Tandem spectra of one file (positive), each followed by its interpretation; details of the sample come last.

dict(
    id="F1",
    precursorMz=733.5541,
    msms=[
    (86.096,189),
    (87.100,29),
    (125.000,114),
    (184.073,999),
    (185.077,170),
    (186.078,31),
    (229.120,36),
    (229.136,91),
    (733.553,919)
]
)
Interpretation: No annotation. CE 30.

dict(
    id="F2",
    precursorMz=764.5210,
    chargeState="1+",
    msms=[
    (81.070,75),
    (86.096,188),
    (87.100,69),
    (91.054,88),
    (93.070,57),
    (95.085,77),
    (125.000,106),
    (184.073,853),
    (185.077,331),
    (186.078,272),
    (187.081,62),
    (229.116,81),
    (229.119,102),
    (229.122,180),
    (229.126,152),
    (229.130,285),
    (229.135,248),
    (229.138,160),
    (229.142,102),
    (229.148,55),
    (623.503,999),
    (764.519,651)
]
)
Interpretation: The ion is C43H75NO8P+. Class: Glycerophospholipids. (p = 1.00). CE 30.
Peaks: 81.070 C6H9+; 86.096 C5H12N+; 91.054 C7H7+; 93.070 C7H9+; 95.085 C7H11+; 125.000 C2H6O4P+; 184.073 C5H15NO4P+; 623.503 C41H67O4+; 764.519 C43H75NO8P+ precursor

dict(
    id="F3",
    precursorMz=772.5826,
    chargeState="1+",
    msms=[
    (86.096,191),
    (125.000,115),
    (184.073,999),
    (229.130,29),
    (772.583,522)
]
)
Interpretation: The ion is C43H83NO8P+. Class: Glycerophospholipids. (p = 0.99). CE 30.
Peaks: 86.096 C5H12N+; 125.000 C2H6O4P+; 184.073 C5H15NO4P+; 772.583 C43H83NO8P+ precursor

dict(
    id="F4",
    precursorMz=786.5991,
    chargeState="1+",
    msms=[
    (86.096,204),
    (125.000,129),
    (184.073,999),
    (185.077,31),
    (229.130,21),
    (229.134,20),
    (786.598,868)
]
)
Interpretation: Lipid: PC 36:2 (C44H84NO8P, [M+H]+). CE 30.
Peaks: 86.096 C5H12N+; 125.000 C2H6O4P+; 184.073 C5H15NO4P+; 786.598 C44H85NO8P+ precursor

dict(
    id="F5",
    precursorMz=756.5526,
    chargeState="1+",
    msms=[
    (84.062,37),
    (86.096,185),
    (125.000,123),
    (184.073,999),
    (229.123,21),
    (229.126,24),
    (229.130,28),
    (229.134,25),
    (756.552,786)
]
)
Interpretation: Fragments are those of a phosphatidylcholine. Mass fits PC 34:3, C42H78NO8P, as [M+H]+. Only the total of carbons and double bonds is known. CE 30.
Peaks: 86.096 C5H12N+; 125.000 C2H6O4P+; 184.073 C5H15NO4P+; 756.552 C42H79NO8P+ precursor

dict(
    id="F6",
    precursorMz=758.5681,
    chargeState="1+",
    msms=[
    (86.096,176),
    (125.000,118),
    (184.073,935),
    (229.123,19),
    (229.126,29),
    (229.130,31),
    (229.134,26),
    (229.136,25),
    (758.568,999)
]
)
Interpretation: Level 3: PC 34:2 | C42H80NO8P | [M+H]+. CE 30.
Peaks: 86.096 C5H12N+; 125.000 C2H6O4P+; 184.073 C5H15NO4P+; 758.568 C42H81NO8P+ precursor

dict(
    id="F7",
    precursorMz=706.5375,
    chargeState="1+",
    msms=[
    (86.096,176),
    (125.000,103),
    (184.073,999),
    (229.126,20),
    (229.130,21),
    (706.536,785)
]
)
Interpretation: Level 3: PC 30:0 | C38H76NO8P | [M+H]+. Only the total of carbons and double bonds is known. CE 30.
Peaks: 86.096 C5H12N+; 125.000 C2H6O4P+; 184.073 C5H15NO4P+; 706.536 C38H77NO8P+ precursor

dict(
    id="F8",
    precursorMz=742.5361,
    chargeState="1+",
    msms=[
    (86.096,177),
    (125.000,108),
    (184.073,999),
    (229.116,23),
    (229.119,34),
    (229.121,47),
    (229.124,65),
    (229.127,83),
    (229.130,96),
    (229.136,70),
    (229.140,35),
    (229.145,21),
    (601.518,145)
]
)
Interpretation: The ion is C41H77NO8P+. Class: Glycerophospholipids. (p = 1.00). CE 30.
Peaks: 86.096 C5H12N+; 125.000 C2H6O4P+; 184.073 C5H15NO4P+; 601.518 C39H69O4+

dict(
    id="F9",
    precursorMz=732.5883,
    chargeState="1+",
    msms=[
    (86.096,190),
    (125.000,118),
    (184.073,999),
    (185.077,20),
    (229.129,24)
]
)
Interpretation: [M+H]+ of PC O-33:1, C41H82NO7P (rule-based lipid annotation). CE 30.
Peaks: 86.096 C5H12N+; 125.000 C2H6O4P+; 184.073 C5H15NO4P+

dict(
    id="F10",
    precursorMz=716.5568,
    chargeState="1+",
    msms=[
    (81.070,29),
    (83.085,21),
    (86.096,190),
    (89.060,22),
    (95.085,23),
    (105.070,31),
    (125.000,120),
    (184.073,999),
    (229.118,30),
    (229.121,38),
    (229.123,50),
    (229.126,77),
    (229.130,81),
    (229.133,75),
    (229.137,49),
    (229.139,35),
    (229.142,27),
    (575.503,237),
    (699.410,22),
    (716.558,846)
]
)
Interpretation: [M+H]+ of PC O-32:2, C40H78NO7P (rule-based lipid annotation). Only the total of carbons and double bonds is known. CE 30.
Peaks: 86.096 C5H12N+; 125.000 C2H6O4P+; 184.073 C5H15NO4P+; 575.503 C37H67O4+; 716.558 C40H79NO7P+ precursor

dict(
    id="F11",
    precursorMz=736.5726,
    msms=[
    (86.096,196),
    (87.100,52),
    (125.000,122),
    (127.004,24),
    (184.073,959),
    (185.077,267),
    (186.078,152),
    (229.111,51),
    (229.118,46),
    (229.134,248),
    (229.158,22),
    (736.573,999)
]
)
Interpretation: Not annotated. CE 30.

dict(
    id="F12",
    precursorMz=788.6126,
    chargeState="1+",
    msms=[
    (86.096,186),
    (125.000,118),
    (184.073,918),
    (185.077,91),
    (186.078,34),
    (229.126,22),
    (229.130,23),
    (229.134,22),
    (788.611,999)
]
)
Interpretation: Level 3: PC 36:1 | C44H86NO8P | [M+H]+. Sum composition; the individual chains are not resolved. CE 30.
Peaks: 86.096 C5H12N+; 125.000 C2H6O4P+; 184.073 C5H15NO4P+; 788.611 C44H87NO8P+ precursor
